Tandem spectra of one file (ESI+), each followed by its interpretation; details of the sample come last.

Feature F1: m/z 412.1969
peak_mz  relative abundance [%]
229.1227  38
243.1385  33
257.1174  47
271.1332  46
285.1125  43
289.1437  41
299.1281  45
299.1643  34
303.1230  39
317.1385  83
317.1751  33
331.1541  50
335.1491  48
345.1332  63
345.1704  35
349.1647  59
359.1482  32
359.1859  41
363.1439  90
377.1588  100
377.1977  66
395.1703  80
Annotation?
Ion C20H30NO8+, likely [M+NH4]+ of C20H26O8; structure open. It comes off at 430 s.
Peak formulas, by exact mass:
395.1703 = C20H27O8+
377.1588 = C20H25O7+
363.1439 = C19H23O7+
359.1482 = C20H23O6+
349.1647 = C19H25O6+
345.1332 = C19H21O6+
335.1491 = C18H23O6+
331.1541 = C19H23O5+
317.1751 = C19H25O4+
317.1385 = C18H21O5+
303.1230 = C17H19O5+
299.1643 = C19H23O3+
299.1281 = C18H19O4+
289.1437 = C17H21O4+
285.1125 = C17H17O4+
271.1332 = C17H19O3+
243.1385 = C16H19O2+
229.1227 = C15H17O2+

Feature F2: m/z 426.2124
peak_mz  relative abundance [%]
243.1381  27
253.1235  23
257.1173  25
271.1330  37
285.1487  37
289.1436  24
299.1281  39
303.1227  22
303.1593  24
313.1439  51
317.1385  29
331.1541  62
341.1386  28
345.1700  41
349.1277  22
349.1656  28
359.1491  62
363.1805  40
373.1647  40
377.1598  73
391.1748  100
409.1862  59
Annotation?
Ion C21H32NO8+, likely [M+NH4]+ of C21H28O8; structure open. It comes off at 430 s.
Peak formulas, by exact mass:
409.1862 = C21H29O8+
391.1748 = C21H27O7+
377.1598 = C20H25O7+
373.1647 = C21H25O6+
363.1805 = C20H27O6+
359.1491 = C20H23O6+
349.1656 = C19H25O6+
349.1277 = C18H21O7+
345.1700 = C20H25O5+
341.1386 = C20H21O5+
331.1541 = C19H23O5+
317.1385 = C18H21O5+
313.1439 = C19H21O4+
303.1593 = C18H23O4+
299.1281 = C18H19O4+
289.1436 = C17H21O4+
285.1487 = C18H21O3+
243.1381 = C16H19O2+

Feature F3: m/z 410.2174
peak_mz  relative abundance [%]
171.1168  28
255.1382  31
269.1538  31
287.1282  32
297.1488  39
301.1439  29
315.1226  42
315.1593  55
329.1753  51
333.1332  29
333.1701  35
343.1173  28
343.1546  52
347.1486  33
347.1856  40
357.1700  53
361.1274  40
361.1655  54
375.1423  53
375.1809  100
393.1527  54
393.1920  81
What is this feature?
Ion C21H32NO7+, likely [M+NH4]+ of C21H28O7; structure open. It comes off at 430 s.
Peak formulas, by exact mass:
393.1920 = C21H29O7+
375.1809 = C21H27O6+
361.1655 = C20H25O6+
357.1700 = C21H25O5+
347.1856 = C20H27O5+
347.1486 = C19H23O6+
343.1546 = C20H23O5+
333.1701 = C19H25O5+
333.1332 = C18H21O6+
329.1753 = C20H25O4+
315.1593 = C19H23O4+
315.1226 = C18H19O5+
301.1439 = C18H21O4+
297.1488 = C19H21O3+
269.1538 = C18H21O2+
171.1168 = C13H15+

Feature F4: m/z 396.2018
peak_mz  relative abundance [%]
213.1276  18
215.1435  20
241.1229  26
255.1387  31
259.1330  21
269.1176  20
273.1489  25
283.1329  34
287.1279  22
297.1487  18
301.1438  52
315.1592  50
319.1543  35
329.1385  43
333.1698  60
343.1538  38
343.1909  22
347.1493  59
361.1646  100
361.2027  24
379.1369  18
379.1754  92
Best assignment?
Ion C20H30NO7+, likely [M+NH4]+ of C20H26O7; structure open. It comes off at 431 s.
Peak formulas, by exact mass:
379.1754 = C20H27O7+
361.1646 = C20H25O6+
347.1493 = C19H23O6+
343.1538 = C20H23O5+
333.1698 = C19H25O5+
329.1385 = C19H21O5+
319.1543 = C18H23O5+
315.1592 = C19H23O4+
301.1438 = C18H21O4+
297.1487 = C19H21O3+
287.1279 = C17H19O4+
283.1329 = C18H19O3+
273.1489 = C17H21O3+
269.1176 = C17H17O3+
259.1330 = C16H19O3+
255.1387 = C17H19O2+
215.1435 = C15H19O+
213.1276 = C15H17O+

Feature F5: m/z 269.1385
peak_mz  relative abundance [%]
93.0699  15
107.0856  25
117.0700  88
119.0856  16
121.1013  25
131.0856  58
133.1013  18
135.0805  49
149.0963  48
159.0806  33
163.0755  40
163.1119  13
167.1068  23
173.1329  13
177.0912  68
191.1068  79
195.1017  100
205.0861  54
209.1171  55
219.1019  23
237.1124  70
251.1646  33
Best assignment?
The ion is C14H21O5+. It comes off at 431 s.
Peak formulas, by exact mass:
237.1124 = C13H17O4+
219.1019 = C13H15O3+
209.1171 = C12H17O3+
205.0861 = C12H13O3+
195.1017 = C11H15O3+
191.1068 = C12H15O2+
177.0912 = C11H13O2+
173.1329 = C13H17+
167.1068 = C10H15O2+
163.1119 = C11H15O+
163.0755 = C10H11O2+
159.0806 = C11H11O+
149.0963 = C10H13O+
135.0805 = C9H11O+
131.0856 = C10H11+
121.1013 = C9H13+
119.0856 = C9H11+
117.0700 = C9H9+
107.0856 = C8H11+
93.0699 = C7H9+

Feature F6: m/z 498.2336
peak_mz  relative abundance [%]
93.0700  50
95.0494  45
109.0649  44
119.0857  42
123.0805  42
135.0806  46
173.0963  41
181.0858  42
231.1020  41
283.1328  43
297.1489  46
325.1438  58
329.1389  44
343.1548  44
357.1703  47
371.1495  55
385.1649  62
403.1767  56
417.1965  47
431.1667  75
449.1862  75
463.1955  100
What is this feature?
Ion C24H36NO10+, likely [M+NH4]+ of C24H32O10; structure open. It comes off at 433 s.
Peak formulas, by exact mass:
463.1955 = C24H31O9+
403.1767 = C22H27O7+
385.1649 = C22H25O6+
371.1495 = C21H23O6+
357.1703 = C21H25O5+
231.1020 = C14H15O3+
181.0858 = C10H13O3+
173.0963 = C12H13O+
135.0806 = C9H11O+
123.0805 = C8H11O+
119.0857 = C9H11+
109.0649 = C7H9O+
95.0494 = C6H7O+
93.0700 = C7H9+

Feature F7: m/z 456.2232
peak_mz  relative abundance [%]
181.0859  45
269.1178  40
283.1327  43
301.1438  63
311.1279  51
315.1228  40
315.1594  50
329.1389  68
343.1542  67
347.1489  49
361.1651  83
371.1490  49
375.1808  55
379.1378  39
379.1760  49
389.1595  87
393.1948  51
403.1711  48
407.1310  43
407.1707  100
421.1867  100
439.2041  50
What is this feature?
Ion C22H34NO9+, likely [M+NH4]+ of C22H30O9; structure open. It comes off at 434 s.
Peak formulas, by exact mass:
421.1867 = C22H29O8+
407.1707 = C21H27O8+
389.1595 = C21H25O7+
379.1760 = C20H27O7+
375.1808 = C21H27O6+
371.1490 = C21H23O6+
361.1651 = C20H25O6+
347.1489 = C19H23O6+
343.1542 = C20H23O5+
329.1389 = C19H21O5+
315.1594 = C19H23O4+
311.1279 = C19H19O4+
181.0859 = C10H13O3+

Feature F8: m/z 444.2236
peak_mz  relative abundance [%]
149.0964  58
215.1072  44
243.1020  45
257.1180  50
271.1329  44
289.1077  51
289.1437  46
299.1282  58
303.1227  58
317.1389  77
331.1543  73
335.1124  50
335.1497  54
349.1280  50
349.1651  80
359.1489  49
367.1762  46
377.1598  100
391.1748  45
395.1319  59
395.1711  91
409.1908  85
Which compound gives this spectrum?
Ion C21H34NO9+, likely [M+NH4]+ of C21H30O9; structure open. It comes off at 434 s.
Peak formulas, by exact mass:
395.1711 = C20H27O8+
391.1748 = C21H27O7+
377.1598 = C20H25O7+
367.1762 = C19H27O7+
359.1489 = C20H23O6+
349.1651 = C19H25O6+
349.1280 = C18H21O7+
335.1497 = C18H23O6+
331.1543 = C19H23O5+
317.1389 = C18H21O5+
299.1282 = C18H19O4+
243.1020 = C15H15O3+
215.1072 = C14H15O2+
149.0964 = C10H13O+

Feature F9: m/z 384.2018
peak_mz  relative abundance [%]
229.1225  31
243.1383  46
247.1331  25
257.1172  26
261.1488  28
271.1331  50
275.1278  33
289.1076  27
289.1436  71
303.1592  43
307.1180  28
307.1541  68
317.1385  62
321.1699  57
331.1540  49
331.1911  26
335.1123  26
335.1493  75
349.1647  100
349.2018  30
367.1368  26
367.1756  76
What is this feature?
Ion C19H30NO7+, likely [M+NH4]+ of C19H26O7; structure open. It comes off at 434 s.
Peak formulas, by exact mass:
367.1756 = C19H27O7+
349.1647 = C19H25O6+
335.1493 = C18H23O6+
331.1540 = C19H23O5+
321.1699 = C18H25O5+
317.1385 = C18H21O5+
307.1541 = C17H23O5+
307.1180 = C16H19O6+
303.1592 = C18H23O4+
289.1436 = C17H21O4+
289.1076 = C16H17O5+
275.1278 = C16H19O4+
271.1331 = C17H19O3+
261.1488 = C16H21O3+
257.1172 = C16H17O3+
247.1331 = C15H19O3+
243.1383 = C16H19O2+

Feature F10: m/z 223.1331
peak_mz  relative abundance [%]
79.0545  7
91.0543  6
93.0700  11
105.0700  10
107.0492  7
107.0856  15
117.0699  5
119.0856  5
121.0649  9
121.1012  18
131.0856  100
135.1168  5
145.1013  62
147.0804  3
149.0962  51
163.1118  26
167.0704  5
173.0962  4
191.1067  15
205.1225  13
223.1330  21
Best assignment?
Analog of Methyl jasmonate (CCC=CCC1C(=O)CCC1CC(=O)OC); mass difference -2.0157, -H2. Likely C13H18O3, observed as [M+H]+. Most simply two fewer hydrogens (one more ring or double bond), position undetermined. The link is tentative. It comes off at 435 s.
Peak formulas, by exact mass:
223.1330 = C13H19O3+ (precursor)
205.1225 = C13H17O2+
191.1067 = C12H15O2+
173.0962 = C12H13O+
167.0704 = C9H11O3+
163.1118 = C11H15O+
149.0962 = C10H13O+
147.0804 = C10H11O+
145.1013 = C11H13+
131.0856 = C10H11+
121.1012 = C9H13+
121.0649 = C8H9O+
119.0856 = C9H11+
117.0699 = C9H9+
107.0856 = C8H11+
107.0492 = C7H7O+
105.0700 = C8H9+
93.0700 = C7H9+
91.0543 = C7H7+
79.0545 = C6H7+

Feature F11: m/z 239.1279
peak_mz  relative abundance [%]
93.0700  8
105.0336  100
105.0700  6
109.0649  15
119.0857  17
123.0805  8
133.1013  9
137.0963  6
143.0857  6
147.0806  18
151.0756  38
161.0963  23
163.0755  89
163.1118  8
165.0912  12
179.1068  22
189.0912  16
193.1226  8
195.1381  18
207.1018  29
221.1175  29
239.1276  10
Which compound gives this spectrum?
Ion C13H19O4+, likely [M+H]+ of C13H18O4; structure open. It comes off at 435 s.
Peak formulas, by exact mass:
239.1276 = C13H19O4+ (precursor)
221.1175 = C13H17O3+
207.1018 = C12H15O3+
195.1381 = C12H19O2+
193.1226 = C12H17O2+
189.0912 = C12H13O2+
179.1068 = C11H15O2+
165.0912 = C10H13O2+
163.1118 = C11H15O+
163.0755 = C10H11O2+
161.0963 = C11H13O+
151.0756 = C9H11O2+
147.0806 = C10H11O+
143.0857 = C11H11+
137.0963 = C9H13O+
123.0805 = C8H11O+
119.0857 = C9H11+
109.0649 = C7H9O+
105.0700 = C8H9+
105.0336 = C7H5O+
93.0700 = C7H9+

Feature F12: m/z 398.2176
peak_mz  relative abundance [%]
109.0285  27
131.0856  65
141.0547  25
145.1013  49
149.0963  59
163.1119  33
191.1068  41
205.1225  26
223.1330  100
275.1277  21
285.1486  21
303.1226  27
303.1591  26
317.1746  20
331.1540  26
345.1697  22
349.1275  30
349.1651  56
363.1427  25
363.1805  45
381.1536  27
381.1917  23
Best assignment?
Ion C20H32NO7+, likely [M+NH4]+ of C20H28O7; structure open. It comes off at 437 s.
Peak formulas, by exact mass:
381.1917 = C20H29O7+
363.1805 = C20H27O6+
349.1651 = C19H25O6+
345.1697 = C20H25O5+
331.1540 = C19H23O5+
317.1746 = C19H25O4+
303.1591 = C18H23O4+
303.1226 = C17H19O5+
285.1486 = C18H21O3+
223.1330 = C13H19O3+
205.1225 = C13H17O2+
191.1068 = C12H15O2+
163.1119 = C11H15O+
149.0963 = C10H13O+
145.1013 = C11H13+
141.0547 = C7H9O3+
131.0856 = C10H11+
109.0285 = C6H5O2+

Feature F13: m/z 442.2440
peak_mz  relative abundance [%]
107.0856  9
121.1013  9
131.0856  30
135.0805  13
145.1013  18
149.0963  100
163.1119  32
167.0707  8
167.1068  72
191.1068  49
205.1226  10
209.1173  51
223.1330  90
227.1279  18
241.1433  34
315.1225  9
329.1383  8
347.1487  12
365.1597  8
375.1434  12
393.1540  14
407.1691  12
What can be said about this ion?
Ion C22H36NO8+, likely [M+NH4]+ of C22H32O8; structure open. It comes off at 438 s.
Peak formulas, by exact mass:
365.1597 = C19H25O7+
347.1487 = C19H23O6+
329.1383 = C19H21O5+
241.1433 = C13H21O4+
227.1279 = C12H19O4+
223.1330 = C13H19O3+
209.1173 = C12H17O3+
205.1226 = C13H17O2+
191.1068 = C12H15O2+
167.1068 = C10H15O2+
167.0707 = C9H11O3+
163.1119 = C11H15O+
149.0963 = C10H13O+
145.1013 = C11H13+
135.0805 = C9H11O+
131.0856 = C10H11+
121.1013 = C9H13+
107.0856 = C8H11+

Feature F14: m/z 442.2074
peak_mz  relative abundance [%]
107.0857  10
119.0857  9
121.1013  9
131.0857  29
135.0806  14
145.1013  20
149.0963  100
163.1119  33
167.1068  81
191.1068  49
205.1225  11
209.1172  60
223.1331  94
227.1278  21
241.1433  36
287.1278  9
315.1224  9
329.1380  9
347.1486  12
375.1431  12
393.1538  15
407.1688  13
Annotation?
Ion C21H32NO9+, likely [M+NH4]+ of C21H28O9; structure open. It comes off at 438 s.
Peak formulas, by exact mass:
393.1538 = C20H25O8+
347.1486 = C19H23O6+
329.1380 = C19H21O5+
315.1224 = C18H19O5+
241.1433 = C13H21O4+
227.1278 = C12H19O4+
223.1331 = C13H19O3+
209.1172 = C12H17O3+
205.1225 = C13H17O2+
191.1068 = C12H15O2+
167.1068 = C10H15O2+
163.1119 = C11H15O+
149.0963 = C10H13O+
145.1013 = C11H13+
135.0806 = C9H11O+
131.0857 = C10H11+
121.1013 = C9H13+
119.0857 = C9H11+
107.0857 = C8H11+

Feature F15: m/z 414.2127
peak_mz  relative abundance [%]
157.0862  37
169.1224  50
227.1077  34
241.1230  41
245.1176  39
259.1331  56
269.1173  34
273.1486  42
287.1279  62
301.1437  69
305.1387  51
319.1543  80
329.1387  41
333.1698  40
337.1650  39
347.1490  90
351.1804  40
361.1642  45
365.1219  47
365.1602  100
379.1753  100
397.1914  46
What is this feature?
Ion C20H32NO8+, likely [M+NH4]+ of C20H28O8; structure open. It comes off at 438 s.
Peak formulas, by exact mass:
379.1753 = C20H27O7+
365.1602 = C19H25O7+
361.1642 = C20H25O6+
351.1804 = C19H27O6+
347.1490 = C19H23O6+
337.1650 = C18H25O6+
333.1698 = C19H25O5+
329.1387 = C19H21O5+
319.1543 = C18H23O5+
305.1387 = C17H21O5+
301.1437 = C18H21O4+
287.1279 = C17H19O4+
273.1486 = C17H21O3+
269.1173 = C17H17O3+
227.1077 = C15H15O2+
169.1224 = C10H17O2+
157.0862 = C8H13O3+

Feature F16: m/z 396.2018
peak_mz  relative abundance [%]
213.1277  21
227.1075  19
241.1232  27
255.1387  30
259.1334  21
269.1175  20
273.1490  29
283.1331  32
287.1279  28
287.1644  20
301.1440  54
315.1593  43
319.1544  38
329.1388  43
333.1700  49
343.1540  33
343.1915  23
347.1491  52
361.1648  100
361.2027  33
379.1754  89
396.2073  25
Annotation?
Ion C20H30NO7+, likely [M+NH4]+ of C20H26O7; structure open. It comes off at 439 s.
Peak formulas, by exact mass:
379.1754 = C20H27O7+
361.1648 = C20H25O6+
347.1491 = C19H23O6+
343.1540 = C20H23O5+
333.1700 = C19H25O5+
329.1388 = C19H21O5+
319.1544 = C18H23O5+
315.1593 = C19H23O4+
301.1440 = C18H21O4+
287.1644 = C18H23O3+
287.1279 = C17H19O4+
283.1331 = C18H19O3+
273.1490 = C17H21O3+
269.1175 = C17H17O3+
259.1334 = C16H19O3+
255.1387 = C17H19O2+
213.1277 = C15H17O+

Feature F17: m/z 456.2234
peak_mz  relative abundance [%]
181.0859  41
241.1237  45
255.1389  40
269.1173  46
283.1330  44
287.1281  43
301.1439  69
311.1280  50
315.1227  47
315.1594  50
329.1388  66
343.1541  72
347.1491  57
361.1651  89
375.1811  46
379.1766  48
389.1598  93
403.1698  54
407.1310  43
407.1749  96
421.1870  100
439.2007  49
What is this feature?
Ion C22H34NO9+, likely [M+NH4]+ of C22H30O9; structure open. It comes off at 440 s.
Peak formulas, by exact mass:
421.1870 = C22H29O8+
389.1598 = C21H25O7+
379.1766 = C20H27O7+
375.1811 = C21H27O6+
361.1651 = C20H25O6+
347.1491 = C19H23O6+
343.1541 = C20H23O5+
329.1388 = C19H21O5+
315.1594 = C19H23O4+
311.1280 = C19H19O4+
181.0859 = C10H13O3+

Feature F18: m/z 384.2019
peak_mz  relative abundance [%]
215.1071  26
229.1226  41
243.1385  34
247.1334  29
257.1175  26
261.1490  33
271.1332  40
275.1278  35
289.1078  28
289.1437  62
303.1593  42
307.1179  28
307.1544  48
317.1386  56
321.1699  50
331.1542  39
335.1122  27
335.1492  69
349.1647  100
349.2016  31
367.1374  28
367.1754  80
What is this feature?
Ion C19H30NO7+, likely [M+NH4]+ of C19H26O7; structure open. It comes off at 440 s.
Peak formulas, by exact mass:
367.1754 = C19H27O7+
349.1647 = C19H25O6+
335.1492 = C18H23O6+
331.1542 = C19H23O5+
321.1699 = C18H25O5+
317.1386 = C18H21O5+
307.1544 = C17H23O5+
307.1179 = C16H19O6+
303.1593 = C18H23O4+
289.1437 = C17H21O4+
289.1078 = C16H17O5+
275.1278 = C16H19O4+
271.1332 = C17H19O3+
261.1490 = C16H21O3+
257.1175 = C16H17O3+
247.1334 = C15H19O3+
243.1385 = C16H19O2+

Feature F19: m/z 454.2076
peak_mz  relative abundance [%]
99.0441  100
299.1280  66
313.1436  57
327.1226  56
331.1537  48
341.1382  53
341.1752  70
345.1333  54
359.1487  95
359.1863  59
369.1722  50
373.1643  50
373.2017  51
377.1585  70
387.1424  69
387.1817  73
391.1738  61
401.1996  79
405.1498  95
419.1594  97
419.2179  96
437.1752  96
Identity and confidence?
Ion C22H32NO9+, likely [M+NH4]+ of C22H28O9; structure open. It comes off at 441 s.
Peak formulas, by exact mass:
373.1643 = C21H25O6+
359.1863 = C21H27O5+
359.1487 = C20H23O6+
345.1333 = C19H21O6+
341.1752 = C21H25O4+
341.1382 = C20H21O5+
331.1537 = C19H23O5+
327.1226 = C19H19O5+
313.1436 = C19H21O4+
99.0441 = C5H7O2+

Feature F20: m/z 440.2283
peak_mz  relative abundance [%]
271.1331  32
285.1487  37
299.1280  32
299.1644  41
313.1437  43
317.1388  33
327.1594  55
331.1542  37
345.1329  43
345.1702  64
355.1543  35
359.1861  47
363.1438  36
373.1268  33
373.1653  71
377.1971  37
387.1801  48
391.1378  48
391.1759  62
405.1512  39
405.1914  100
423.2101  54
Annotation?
Ion C22H34NO8+, likely [M+NH4]+ of C22H30O8; structure open. It comes off at 441 s.
Peak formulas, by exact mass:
405.1914 = C22H29O7+
391.1759 = C21H27O7+
387.1801 = C22H27O6+
377.1971 = C21H29O6+
373.1653 = C21H25O6+
363.1438 = C19H23O7+
359.1861 = C21H27O5+
355.1543 = C21H23O5+
345.1702 = C20H25O5+
345.1329 = C19H21O6+
331.1542 = C19H23O5+
327.1594 = C20H23O4+
313.1437 = C19H21O4+
299.1644 = C19H23O3+

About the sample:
Source given for the study: Ocean Environmental Samples
Mass spectrometer: Q Exactive
Study design: Ocean environmental samples from a CCE P2107 cruise were analysed by LC-MS on a Q Exactive, with domoic acid and related toxin standards.
Method: Q Exactive
Setting: ocean, CCE P2107 cruise
Data set: 220420 CCEP2107JA EnvMetabOrbi
